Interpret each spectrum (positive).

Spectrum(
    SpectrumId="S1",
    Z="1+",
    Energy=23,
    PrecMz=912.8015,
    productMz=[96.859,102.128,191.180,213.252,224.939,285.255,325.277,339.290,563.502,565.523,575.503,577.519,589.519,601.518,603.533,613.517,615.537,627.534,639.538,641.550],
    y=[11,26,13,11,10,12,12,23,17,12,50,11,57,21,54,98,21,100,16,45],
    ann=["","","C14H23+","","","","C23H35N+•","C21H39O3+","C36H67O4+","","C37H67O4+","C37H69O4+","C38H69O4+","C39H69O4+","C39H71O4+","C40H69O4+","","C41H71O4+","","C42H73O4+"]
)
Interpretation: The ion is C58H106NO6+. Likely class: Glycerolipids. (p = 0.97). tR 12.1 min.

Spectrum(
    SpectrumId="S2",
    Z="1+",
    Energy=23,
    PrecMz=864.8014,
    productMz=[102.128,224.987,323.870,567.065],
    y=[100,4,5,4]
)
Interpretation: The ion is C54H106NO6+. (p = 0.91). tR 11.2 min.

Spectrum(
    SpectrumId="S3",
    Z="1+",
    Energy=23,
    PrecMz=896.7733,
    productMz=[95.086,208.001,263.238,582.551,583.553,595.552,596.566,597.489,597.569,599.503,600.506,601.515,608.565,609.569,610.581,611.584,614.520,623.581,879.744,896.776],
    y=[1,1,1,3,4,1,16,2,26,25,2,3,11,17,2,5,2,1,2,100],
    ann=["","","","","","","","","","C39H67O4+","","","","","","","","","C57H99O6+ (NH3 lost)","C57H102NO6+ precursor"]
)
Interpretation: Precursor ion composition C57H102NO6+; no structure assigned. tR 12.5 min.

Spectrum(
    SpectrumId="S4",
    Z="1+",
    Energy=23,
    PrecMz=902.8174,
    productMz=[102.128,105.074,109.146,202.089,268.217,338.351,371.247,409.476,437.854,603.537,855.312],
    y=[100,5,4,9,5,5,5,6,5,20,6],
    ann=["","","","","","","","C29H61+","","",""]
)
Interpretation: The ion is C57H108NO6+. (p = 0.96). tR 11.2 min.

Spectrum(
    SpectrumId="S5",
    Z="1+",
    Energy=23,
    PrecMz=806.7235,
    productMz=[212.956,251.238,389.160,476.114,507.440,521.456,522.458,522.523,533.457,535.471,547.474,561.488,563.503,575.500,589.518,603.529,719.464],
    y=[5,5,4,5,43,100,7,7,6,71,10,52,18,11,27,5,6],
    ann=["","C17H31O+","","","C32H59O4+","C33H61O4+","","C34H68NO2+","C34H61O4+","C34H63O4+","","C36H65O4+","C36H67O4+","","C38H69O4+","",""]
)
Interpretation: Lipid: TG 47:2 (C50H92O6, [M+NH4]+). Only the total of carbons and double bonds is known. tR 11.2 min.

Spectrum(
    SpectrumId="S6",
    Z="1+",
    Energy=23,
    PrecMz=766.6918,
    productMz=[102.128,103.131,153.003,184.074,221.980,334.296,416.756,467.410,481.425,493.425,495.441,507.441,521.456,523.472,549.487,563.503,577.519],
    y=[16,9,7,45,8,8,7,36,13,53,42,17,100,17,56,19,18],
    ann=["C6H16N+","","","C9H12O4+•","","","","C29H55O4+","C30H57O4+","C31H57O4+","C31H59O4+","C32H59O4+","C33H61O4+","C33H63O4+","C35H65O4+","C36H67O4+","C37H69O4+ (C10H23NO2 lost)"]
)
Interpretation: Formula only (level 4): ion C47H92NO6+; adduct uncertain. tR 10.9 min.

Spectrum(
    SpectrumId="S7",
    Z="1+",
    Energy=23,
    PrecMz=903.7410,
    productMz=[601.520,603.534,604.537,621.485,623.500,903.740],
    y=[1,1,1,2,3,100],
    ann=["C39H69O4+","","","C39H66NaO4+","C39H68NaO4+","C57H100NaO6+ precursor"]
)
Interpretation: Ion C57H100NaO6+, likely [M+Na]+ of C57H100O6; structure open. (p = 0.96). tR 11.7 min.

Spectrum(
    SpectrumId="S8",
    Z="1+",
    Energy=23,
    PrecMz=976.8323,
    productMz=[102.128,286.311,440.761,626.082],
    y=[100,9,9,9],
    ann=["","C18H40NO+","",""]
)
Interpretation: The ion is C63H110NO6+. (p = 0.93). tR 11.0 min.

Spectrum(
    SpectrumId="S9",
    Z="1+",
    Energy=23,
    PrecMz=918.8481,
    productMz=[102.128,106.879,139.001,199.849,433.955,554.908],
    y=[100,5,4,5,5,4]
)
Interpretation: The ion is C58H112NO6+. (p = 0.91). tR 11.9 min.

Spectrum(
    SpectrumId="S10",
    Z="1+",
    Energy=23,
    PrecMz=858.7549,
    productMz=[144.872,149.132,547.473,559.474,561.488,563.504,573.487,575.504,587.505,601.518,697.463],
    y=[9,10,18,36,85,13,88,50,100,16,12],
    ann=["","C11H17+","C35H63O4+","","C36H65O4+","C36H67O4+","C37H65O4+","C37H67O4+","","C39H69O4+",""]
)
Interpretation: [M+NH4]+ of TG 51:4, C54H96O6 (rule-based lipid annotation). tR 11.5 min.

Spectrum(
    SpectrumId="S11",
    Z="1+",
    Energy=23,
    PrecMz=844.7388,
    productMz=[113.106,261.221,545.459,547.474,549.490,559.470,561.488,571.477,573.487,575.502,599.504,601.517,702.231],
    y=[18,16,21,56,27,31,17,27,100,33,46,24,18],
    ann=["","C18H29O+","","","","C36H63O4+","C36H65O4+","","C37H65O4+","C37H67O4+","C39H67O4+","C39H69O4+",""]
)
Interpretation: triacylglycerol; TG 50:4; C53H94O6; [M+NH4]+. tR 11.3 min.

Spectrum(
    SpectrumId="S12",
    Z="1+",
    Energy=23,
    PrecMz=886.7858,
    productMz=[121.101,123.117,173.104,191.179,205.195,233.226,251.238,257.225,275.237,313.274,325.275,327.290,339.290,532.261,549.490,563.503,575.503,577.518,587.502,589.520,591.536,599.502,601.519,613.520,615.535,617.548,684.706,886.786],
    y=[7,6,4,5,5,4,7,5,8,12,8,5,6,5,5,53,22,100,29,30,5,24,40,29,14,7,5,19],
    ann=["C9H13+","C9H15+","","C14H23+","C15H25+","C17H29+","C17H31O+","","C19H31O+","C19H37O3+","","C20H39O3+","","","","C36H67O4+","C37H67O4+","C37H69O4+","C38H67O4+","C38H69O4+","C38H71O4+","C39H67O4+","C39H69O4+","C40H69O4+","C40H71O4+","C40H73O4+","","C56H104NO6+ precursor"]
)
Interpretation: [M+NH4]+ of TG 53:4, C56H100O6 (rule-based lipid annotation). tR 12.1 min.

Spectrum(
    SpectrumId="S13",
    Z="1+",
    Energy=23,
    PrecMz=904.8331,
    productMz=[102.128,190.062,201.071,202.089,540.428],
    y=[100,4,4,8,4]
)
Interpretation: The ion is C57H110NO6+. (p = 0.94). tR 11.6 min.

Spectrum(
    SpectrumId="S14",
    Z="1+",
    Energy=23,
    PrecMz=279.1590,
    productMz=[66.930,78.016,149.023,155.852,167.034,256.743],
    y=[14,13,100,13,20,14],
    ann=["","","C8H5O3+ (C8H18O lost)","","C8H7O4+ (C8H16 lost)",""]
)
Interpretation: Ion C16H23O4+, likely [M+H]+ of C16H22O4; structure open. (p = 0.96). tR 10.0 min.
Candidates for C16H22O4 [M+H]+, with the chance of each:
Diisobutyl phthalate, CC(C)COC(=O)c1ccccc1C(=O)OCC(C)C: 0.30
Octyl hydrogen phthalate, CCCCCCCCOC(=O)c1ccccc1C(=O)O: 0.05
Dibutyl phthalate, CCCCOC(=O)c1ccccc1C(=O)OCCCC: 0.04
2-Methyl butyl propyl phthalate, CCCOC(=O)c1ccccc1C(=O)OCC(C)CC: 0.04
none of these: 0.57

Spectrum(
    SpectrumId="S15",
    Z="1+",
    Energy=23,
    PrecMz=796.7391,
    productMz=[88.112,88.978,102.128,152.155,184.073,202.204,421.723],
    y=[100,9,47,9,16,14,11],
    ann=["","","","","C9H12O4+•","",""]
)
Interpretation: The ion is C49H98NO6+. (p = 0.96). tR 10.4 min.

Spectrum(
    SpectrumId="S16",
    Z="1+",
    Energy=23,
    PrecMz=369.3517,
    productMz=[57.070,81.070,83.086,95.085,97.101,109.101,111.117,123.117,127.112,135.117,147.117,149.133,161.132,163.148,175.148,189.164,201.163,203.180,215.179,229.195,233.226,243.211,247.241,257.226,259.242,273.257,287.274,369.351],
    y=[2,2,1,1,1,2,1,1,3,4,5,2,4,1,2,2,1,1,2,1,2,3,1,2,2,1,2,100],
    ann=["C4H9+","C6H9+","C6H11+","C7H11+","C7H13+","C8H13+","C8H15+","C9H15+","","C10H15+","C11H15+","C11H17+","C12H17+","C12H19+","C13H19+ (C14H26 lost)","C14H21+ (C13H24 lost)","C15H21+ (C12H24 lost)","C15H23+ (C12H22 lost)","C16H23+ (C11H22 lost)","C17H25+ (C10H20 lost)","C17H29+ (C10H16 lost)","C18H27+ (C9H18 lost)","C18H31+ (C9H14 lost)","C19H29+ (C8H16 lost)","C19H31+ (C8H14 lost)","C20H33+ (C7H12 lost)","C21H35+ (C6H10 lost)","C27H45+ precursor"]
)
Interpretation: The ion is C27H45+. May be an in-source fragment. (p = 1.00). tR 12.3 min.

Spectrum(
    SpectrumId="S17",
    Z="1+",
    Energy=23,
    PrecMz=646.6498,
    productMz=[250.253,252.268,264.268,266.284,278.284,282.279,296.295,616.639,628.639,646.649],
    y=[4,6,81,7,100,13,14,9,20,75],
    ann=["","C17H34N+","C18H34N+","C18H36N+","C19H36N+","C18H36NO+","C19H38NO+","C42H82NO+ (CH2O lost)","C43H82NO+ (H2O lost)","C43H84NO2+ precursor"]
)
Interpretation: The ion is C43H84NO2+. Likely class: Sphingolipids. (p = 0.99). tR 9.5 min.

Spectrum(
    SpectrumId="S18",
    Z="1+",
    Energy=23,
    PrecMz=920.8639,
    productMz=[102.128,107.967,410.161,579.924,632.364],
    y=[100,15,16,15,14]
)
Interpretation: The ion is C58H114NO6+. (p = 0.97). tR 12.2 min.

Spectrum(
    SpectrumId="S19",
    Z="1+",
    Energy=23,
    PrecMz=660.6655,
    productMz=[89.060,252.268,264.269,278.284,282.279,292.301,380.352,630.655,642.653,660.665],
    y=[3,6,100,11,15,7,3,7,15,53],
    ann=["","C17H34N+","C18H34N+","C19H36N+","C18H36NO+","C20H38N+","","C43H84NO+ (CH2O lost)","C44H84NO+ (H2O lost)","C44H86NO2+ precursor"]
)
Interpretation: The ion is C44H86NO2+. (p = 1.00). tR 9.8 min.

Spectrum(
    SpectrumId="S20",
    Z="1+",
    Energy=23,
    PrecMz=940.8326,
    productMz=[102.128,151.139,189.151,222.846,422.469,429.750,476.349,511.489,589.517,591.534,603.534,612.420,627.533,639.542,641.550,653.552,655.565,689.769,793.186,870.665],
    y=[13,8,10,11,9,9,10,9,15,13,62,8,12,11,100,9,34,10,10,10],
    ann=["","","","","","","C29H48O5+•","","C38H69O4+","C38H71O4+","C39H71O4+","","C41H71O4+","","C42H73O4+","C43H73O4+","C43H75O4+","","",""]
)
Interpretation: The ion is C60H110NO6+. (p = 0.99). tR 12.5 min.

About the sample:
Source: Homo sapiens
Acquired on: Thermo Orbitrap Exploris 240
Strain: HFF-hTERT fibroblasts
Treatment: mock infection
Time: 24 hours post infection
Material: cultured fibroblast cells
Sample metadata: infection status: Uninfected; sample source: Primary human fibroblast cells (HFF)
Dataset: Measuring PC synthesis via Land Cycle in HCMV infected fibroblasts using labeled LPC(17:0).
